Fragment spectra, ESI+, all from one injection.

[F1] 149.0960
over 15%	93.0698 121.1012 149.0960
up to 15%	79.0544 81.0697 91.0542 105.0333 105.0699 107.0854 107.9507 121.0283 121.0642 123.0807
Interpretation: The ion is C10H13O+. Retention time: 350 s.
Fragment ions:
m/z 79.0544 C6H7+ loss of C4H6O
m/z 81.0697 C6H9+ loss of C4H4O
m/z 91.0542 C7H7+ loss of C3H6O
m/z 93.0698 C7H9+ loss of C3H4O
m/z 105.0333 C7H5O+ loss of C3H8
m/z 105.0699 C8H9+ loss of C2H4O
m/z 107.0854 C8H11+ loss of C2H2O
m/z 121.1012 C9H13+ loss of CO
m/z 123.0807 C8H11O+ loss of C2H2
m/z 149.0960 precursor

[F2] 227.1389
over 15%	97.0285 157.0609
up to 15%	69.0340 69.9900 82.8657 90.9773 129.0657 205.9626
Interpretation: Likely formula C11H18N2O3 ([M+H]+, ion C11H19N2O3+). Likely class: Azolidines. Retention time: 354 s.
Candidates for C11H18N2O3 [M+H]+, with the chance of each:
0.30 pentobarbital, CCCC(C)C1(CC)C(=O)NC(=O)NC1=O
0.07 5-ethyl-5-pentan-3-yl-1,3-diazinane-2,4,6-trione, CCC(CC)C1(CC)C(=O)NC(=O)NC1=O
0.04 Amobarbital, CCC1(CCC(C)C)C(=O)N=C(O)NC1=O
0.03 5-ethyl-5-(2-methylbutan-2-yl)-1,3-diazinane-2,4,6-trione, CCC(C)(C)C1(CC)C(=O)NC(=O)NC1=O
0.56 not listed
Fragment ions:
m/z 97.0285 C5H5O2+
m/z 157.0609 C6H9N2O3+ loss of C5H10

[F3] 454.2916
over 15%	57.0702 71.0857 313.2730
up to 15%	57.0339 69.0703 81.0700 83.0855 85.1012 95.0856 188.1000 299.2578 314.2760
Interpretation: LPE 16:0, C21H44NO7P, [M+H]+; lysophosphatidylethanolamine by its class-specific fragments. Retention time: 364 s.
Fragment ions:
m/z 57.0702 C4H9+
m/z 71.0857 C5H11+
m/z 81.0700 C6H9+
m/z 83.0855 C6H11+
m/z 85.1012 C6H13+
m/z 95.0856 C7H11+
m/z 299.2578 C18H35O3+
m/z 313.2730 C19H37O3+

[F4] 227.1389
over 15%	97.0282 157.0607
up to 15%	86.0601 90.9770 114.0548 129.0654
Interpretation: Likely formula C11H18N2O3 ([M+H]+, ion C11H19N2O3+). Likely class: Azolidines. Retention time: 364 s.
Candidates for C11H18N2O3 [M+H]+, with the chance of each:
0.30 pentobarbital, CCCC(C)C1(CC)C(=O)NC(=O)NC1=O
0.07 5-ethyl-5-pentan-3-yl-1,3-diazinane-2,4,6-trione, CCC(CC)C1(CC)C(=O)NC(=O)NC1=O
0.04 Amobarbital, CCC1(CCC(C)C)C(=O)N=C(O)NC1=O
0.03 5-ethyl-5-(2-methylbutan-2-yl)-1,3-diazinane-2,4,6-trione, CCC(C)(C)C1(CC)C(=O)NC(=O)NC1=O
0.56 not listed
Fragment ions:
m/z 86.0601 C4H8NO+
m/z 97.0282 C5H5O2+
m/z 114.0548 C5H8NO2+
m/z 129.0654 C5H9N2O2+ loss of C6H10O
m/z 157.0607 C6H9N2O3+ loss of C5H10

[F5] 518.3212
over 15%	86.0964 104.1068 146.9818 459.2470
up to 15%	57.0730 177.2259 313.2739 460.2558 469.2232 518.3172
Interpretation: Lipid LPC 16:0 (C24H50NO7P, [M+Na]+), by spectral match. Compound class: lysophosphatidylcholine. Retention time: 379 s.
Fragment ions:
m/z 86.0964 C5H12N+
m/z 104.1068 C5H14NO+
m/z 146.9818 C2H5NaO4P+
m/z 313.2739 C19H37O3+
m/z 459.2470 C21H41NaO7P+ loss of C3H9N
m/z 518.3172 precursor

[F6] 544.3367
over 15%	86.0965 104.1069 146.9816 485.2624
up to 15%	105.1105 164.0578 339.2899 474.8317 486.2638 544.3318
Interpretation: LPC 18:1, C26H52NO7P, [M+Na]+ (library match). Retention time: 384 s.
Fragment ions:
m/z 86.0965 C5H12N+
m/z 104.1069 C5H14NO+
m/z 146.9816 C2H5NaO4P+
m/z 339.2899 C21H39O3+
m/z 485.2624 C23H43NaO7P+ loss of C3H9N
m/z 544.3318 precursor

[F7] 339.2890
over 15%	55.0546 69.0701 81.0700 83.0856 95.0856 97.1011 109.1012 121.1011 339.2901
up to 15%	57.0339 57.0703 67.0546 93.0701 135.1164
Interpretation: Likely formula C21H40O4 ([M+H-H2O]+, ion C21H39O3+). Likely class: Glycerolipids. Retention time: 386 s.
Fragment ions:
m/z 55.0546 C4H7+
m/z 57.0339 C3H5O+
m/z 57.0703 C4H9+
m/z 67.0546 C5H7+
m/z 69.0701 C5H9+
m/z 81.0700 C6H9+
m/z 83.0856 C6H11+
m/z 93.0701 C7H9+
m/z 95.0856 C7H11+
m/z 97.1011 C7H13+
m/z 109.1012 C8H13+
m/z 121.1011 C9H13+
m/z 135.1164 C10H15+
m/z 339.2901 precursor

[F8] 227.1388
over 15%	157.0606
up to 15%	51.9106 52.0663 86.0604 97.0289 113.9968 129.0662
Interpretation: Likely formula C11H18N2O3 ([M+H]+, ion C11H19N2O3+). Likely class: Azolidines. Retention time: 387 s.
Candidates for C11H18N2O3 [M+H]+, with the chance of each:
0.30 pentobarbital, CCCC(C)C1(CC)C(=O)NC(=O)NC1=O
0.07 5-ethyl-5-pentan-3-yl-1,3-diazinane-2,4,6-trione, CCC(CC)C1(CC)C(=O)NC(=O)NC1=O
0.04 Amobarbital, CCC1(CCC(C)C)C(=O)N=C(O)NC1=O
0.03 5-ethyl-5-(2-methylbutan-2-yl)-1,3-diazinane-2,4,6-trione, CCC(C)(C)C1(CC)C(=O)NC(=O)NC1=O
0.56 not listed
Fragment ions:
m/z 86.0604 C4H8NO+
m/z 97.0289 C5H5O2+
m/z 129.0662 C5H9N2O2+ loss of C6H10O
m/z 157.0606 C6H9N2O3+ loss of C5H10

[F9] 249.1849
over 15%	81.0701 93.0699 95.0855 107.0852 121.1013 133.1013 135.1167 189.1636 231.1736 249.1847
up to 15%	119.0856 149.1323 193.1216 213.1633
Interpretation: The ion is C16H25O2+. Retention time: 395 s.
Fragment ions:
m/z 81.0701 C6H9+
m/z 93.0699 C7H9+
m/z 95.0855 C7H11+
m/z 107.0852 C8H11+
m/z 119.0856 C9H11+
m/z 121.1013 C9H13+
m/z 133.1013 C10H13+
m/z 135.1167 C10H15+
m/z 149.1323 C11H17+
m/z 189.1636 C14H21+ loss of C2H4O2
m/z 193.1216 C12H17O2+ loss of C4H8
m/z 213.1633 C16H21+ loss of 2 H2O
m/z 231.1736 C16H23O+ loss of H2O
m/z 249.1847 precursor

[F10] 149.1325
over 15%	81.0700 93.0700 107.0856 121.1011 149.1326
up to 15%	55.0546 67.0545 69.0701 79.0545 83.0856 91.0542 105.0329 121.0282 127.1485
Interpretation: The ion is C11H17+. Retention time: 395 s.
Fragment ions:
m/z 67.0545 C5H7+ loss of C6H10
m/z 69.0701 C5H9+ loss of C6H8
m/z 79.0545 C6H7+ loss of C5H10
m/z 81.0700 C6H9+ loss of C5H8
m/z 91.0542 C7H7+ loss of C4H10
m/z 93.0700 C7H9+ loss of C4H8
m/z 107.0856 C8H11+ loss of C3H6
m/z 121.1011 C9H13+ loss of C2H4
m/z 149.1326 precursor

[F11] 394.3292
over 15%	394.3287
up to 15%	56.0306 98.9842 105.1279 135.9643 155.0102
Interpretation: No confident match or formula. Retention time: 397 s.

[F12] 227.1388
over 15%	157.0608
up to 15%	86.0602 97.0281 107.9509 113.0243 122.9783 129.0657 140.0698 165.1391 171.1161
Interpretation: Likely formula C11H18N2O3 ([M+H]+, ion C11H19N2O3+). Retention time: 398 s.
Candidates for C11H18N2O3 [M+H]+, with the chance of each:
0.27 pentobarbital, CCCC(C)C1(CC)C(=O)NC(=O)NC1=O
0.10 5-ethyl-5-pentan-3-yl-1,3-diazinane-2,4,6-trione, CCC(CC)C1(CC)C(=O)NC(=O)NC1=O
0.05 Amobarbital, CCC1(CCC(C)C)C(=O)N=C(O)NC1=O
0.58 not listed
Fragment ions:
m/z 86.0602 C4H8NO+
m/z 97.0281 C5H5O2+
m/z 129.0657 C5H9N2O2+ loss of C6H10O
m/z 140.0698 C7H10NO2+ loss of C4H9NO
m/z 157.0608 C6H9N2O3+ loss of C5H10
m/z 165.1391 C10H17N2+ loss of CH2O3

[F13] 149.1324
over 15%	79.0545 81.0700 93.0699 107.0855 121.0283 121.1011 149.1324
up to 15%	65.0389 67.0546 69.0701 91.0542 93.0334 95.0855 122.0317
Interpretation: The ion is C11H17+. Retention time: 405 s.
Fragment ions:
m/z 65.0389 C5H5+ loss of C6H12
m/z 67.0546 C5H7+ loss of C6H10
m/z 69.0701 C5H9+ loss of C6H8
m/z 79.0545 C6H7+ loss of C5H10
m/z 81.0700 C6H9+ loss of C5H8
m/z 91.0542 C7H7+ loss of C4H10
m/z 93.0699 C7H9+ loss of C4H8
m/z 95.0855 C7H11+ loss of C4H6
m/z 107.0855 C8H11+ loss of C3H6
m/z 121.1011 C9H13+ loss of C2H4
m/z 149.1324 precursor

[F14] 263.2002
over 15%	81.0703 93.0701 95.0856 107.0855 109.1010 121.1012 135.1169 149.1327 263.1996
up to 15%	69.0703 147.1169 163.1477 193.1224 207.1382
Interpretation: The ion is C17H27O2+. Likely class: Prenol lipids. Retention time: 406 s.
Fragment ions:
m/z 69.0703 C5H9+
m/z 81.0703 C6H9+
m/z 93.0701 C7H9+
m/z 95.0856 C7H11+
m/z 107.0855 C8H11+
m/z 109.1010 C8H13+
m/z 121.1012 C9H13+
m/z 135.1169 C10H15+
m/z 147.1169 C11H15+
m/z 149.1327 C11H17+
m/z 163.1477 C12H19+
m/z 193.1224 C12H17O2+ loss of C5H10
m/z 207.1382 C13H19O2+ loss of C4H8
m/z 263.1996 precursor

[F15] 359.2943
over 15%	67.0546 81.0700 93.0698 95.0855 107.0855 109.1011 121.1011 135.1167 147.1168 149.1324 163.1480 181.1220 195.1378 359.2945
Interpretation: C24H40O3, seen as [M+H-H2O]+. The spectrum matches Lithocholic acid, CC(CCC(=O)O)C1CCC2C3CCC4CC(O)CCC4(C)C3CCC12C (MSI level 2). Class: Lipids and lipid-like molecules > Steroids and steroid derivatives. Retention time: 406 s.
Fragment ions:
m/z 67.0546 C5H7+
m/z 81.0700 C6H9+
m/z 93.0698 C7H9+
m/z 95.0855 C7H11+
m/z 107.0855 C8H11+
m/z 109.1011 C8H13+
m/z 121.1011 C9H13+
m/z 135.1167 C10H15+
m/z 147.1168 C11H15+
m/z 149.1324 C11H17+
m/z 163.1480 C12H19+
m/z 181.1220 C11H17O2+
m/z 195.1378 C12H19O2+
m/z 359.2945 precursor

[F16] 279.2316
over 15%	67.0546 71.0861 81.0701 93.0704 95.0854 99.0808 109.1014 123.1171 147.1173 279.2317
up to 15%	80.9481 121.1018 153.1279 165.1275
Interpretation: The ion is C18H31O2+. Likely class: Fatty Acyls. May be an in-source fragment. Retention time: 408 s.
Fragment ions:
m/z 67.0546 C5H7+
m/z 71.0861 C5H11+
m/z 81.0701 C6H9+
m/z 93.0704 C7H9+
m/z 95.0854 C7H11+
m/z 99.0808 C6H11O+
m/z 109.1014 C8H13+
m/z 121.1018 C9H13+
m/z 123.1171 C9H15+
m/z 147.1173 C11H15+
m/z 153.1279 C10H17O+
m/z 165.1275 C11H17O+
m/z 279.2317 precursor

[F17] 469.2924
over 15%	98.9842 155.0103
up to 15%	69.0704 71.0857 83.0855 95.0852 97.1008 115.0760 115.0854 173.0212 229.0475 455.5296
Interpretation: Lipid LPG O-16:1 (C22H45O8P, [M+H]+); chains and positions are not fixed. Retention time: 415 s.
Fragment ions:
m/z 71.0857 C5H11+
m/z 83.0855 C6H11+
m/z 97.1008 C7H13+
m/z 98.9842 H4O4P+
m/z 155.0103 C3H8O5P+
m/z 173.0212 C3H10O6P+
m/z 229.0475 C6H14O7P+

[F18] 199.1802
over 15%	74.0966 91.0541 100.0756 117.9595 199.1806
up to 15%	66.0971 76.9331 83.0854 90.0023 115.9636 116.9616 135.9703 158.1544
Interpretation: Likely formula C11H22N2O ([M+H]+, ion C11H23N2O+). Retention time: 502 s.
Candidates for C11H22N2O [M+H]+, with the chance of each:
0.38 3-cyclohexyl-1,1-diethylurea, CCN(CC)C(=O)NC1CCCCC1
0.62 not listed
Fragment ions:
m/z 74.0966 C4H12N+
m/z 83.0854 C6H11+
m/z 91.0541 C7H7+
m/z 100.0756 C5H10NO+ loss of C6H13N
m/z 158.1544 C9H20NO+ loss of C2H3N
m/z 199.1806 precursor

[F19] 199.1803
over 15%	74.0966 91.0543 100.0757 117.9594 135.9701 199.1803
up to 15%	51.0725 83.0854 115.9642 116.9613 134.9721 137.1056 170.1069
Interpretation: Likely formula C11H22N2O ([M+H]+, ion C11H23N2O+). Likely class: Organic carbonic acids and derivatives. Retention time: 524 s.
Candidates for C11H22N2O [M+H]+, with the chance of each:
0.38 3-cyclohexyl-1,1-diethylurea, CCN(CC)C(=O)NC1CCCCC1
0.62 not listed
Fragment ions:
m/z 74.0966 C4H12N+
m/z 91.0543 C7H7+
m/z 100.0757 C5H10NO+ loss of C6H13N
m/z 199.1803 precursor

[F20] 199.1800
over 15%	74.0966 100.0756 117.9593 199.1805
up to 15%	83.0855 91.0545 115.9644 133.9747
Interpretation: Likely formula C11H22N2O ([M+H]+, ion C11H23N2O+). Likely class: Organic carbonic acids and derivatives. Retention time: 564 s.
Candidates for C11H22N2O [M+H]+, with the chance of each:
0.19 3-cyclohexyl-1,1-diethylurea, CCN(CC)C(=O)NC1CCCCC1
0.81 not listed
Fragment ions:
m/z 74.0966 C4H12N+
m/z 83.0855 C6H11+
m/z 91.0545 C7H7+
m/z 100.0756 C5H10NO+ loss of C6H13N
m/z 199.1805 precursor

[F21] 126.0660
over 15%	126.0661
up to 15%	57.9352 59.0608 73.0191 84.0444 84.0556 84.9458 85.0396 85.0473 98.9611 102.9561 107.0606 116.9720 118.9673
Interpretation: Likely formula C5H7N3O ([M+H]+, ion C5H8N3O+). Retention time: 565 s.
Candidates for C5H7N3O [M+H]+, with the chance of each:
0.48 2-amino-4-hydroxy-6-methylpyrimidine, Cc1cc(O)nc(N)n1
0.52 not listed
Fragment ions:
m/z 59.0608 C2H7N2+ loss of C3HNO
m/z 84.0444 C4H6NO+ loss of CH2N2
m/z 84.0556 C3H6N3+ loss of C2H2O
m/z 85.0396 C3H5N2O+ loss of C2H3N
m/z 126.0661 precursor

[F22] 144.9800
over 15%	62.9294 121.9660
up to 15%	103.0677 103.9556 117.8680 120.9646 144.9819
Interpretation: Unassigned. Retention time: 609 s.

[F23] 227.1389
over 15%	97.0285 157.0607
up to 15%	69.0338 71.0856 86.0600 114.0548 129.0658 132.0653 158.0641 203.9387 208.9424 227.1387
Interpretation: Likely formula C11H18N2O3 ([M+H]+, ion C11H19N2O3+). Likely class: Azolidines. Retention time: 743 s.
Candidates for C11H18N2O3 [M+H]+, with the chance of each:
0.30 pentobarbital, CCCC(C)C1(CC)C(=O)NC(=O)NC1=O
0.06 5-ethyl-5-pentan-3-yl-1,3-diazinane-2,4,6-trione, CCC(CC)C1(CC)C(=O)NC(=O)NC1=O
0.06 Amobarbital, CCC1(CCC(C)C)C(=O)N=C(O)NC1=O
0.05 5-ethyl-1-pentan-2-yl-1,3-diazinane-2,4,6-trione, CCCC(C)N1C(=O)NC(=O)C(CC)C1=O
0.53 not listed
Fragment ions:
m/z 86.0600 C4H8NO+
m/z 97.0285 C5H5O2+
m/z 114.0548 C5H8NO2+
m/z 129.0658 C5H9N2O2+ loss of C6H10O
m/z 157.0607 C6H9N2O3+ loss of C5H10
m/z 227.1387 precursor

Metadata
Organism: Rattus
Mass spectrometer: Q Exactive
Study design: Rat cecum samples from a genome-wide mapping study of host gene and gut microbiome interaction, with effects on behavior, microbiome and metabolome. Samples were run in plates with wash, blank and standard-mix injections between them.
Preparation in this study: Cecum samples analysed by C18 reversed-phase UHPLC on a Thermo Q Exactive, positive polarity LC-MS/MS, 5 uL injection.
Material: cecum
Method: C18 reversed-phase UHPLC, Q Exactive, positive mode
Data set: SEED - Rat Cecum
Keywords: SEED, CMI, rat, cecum
Accession: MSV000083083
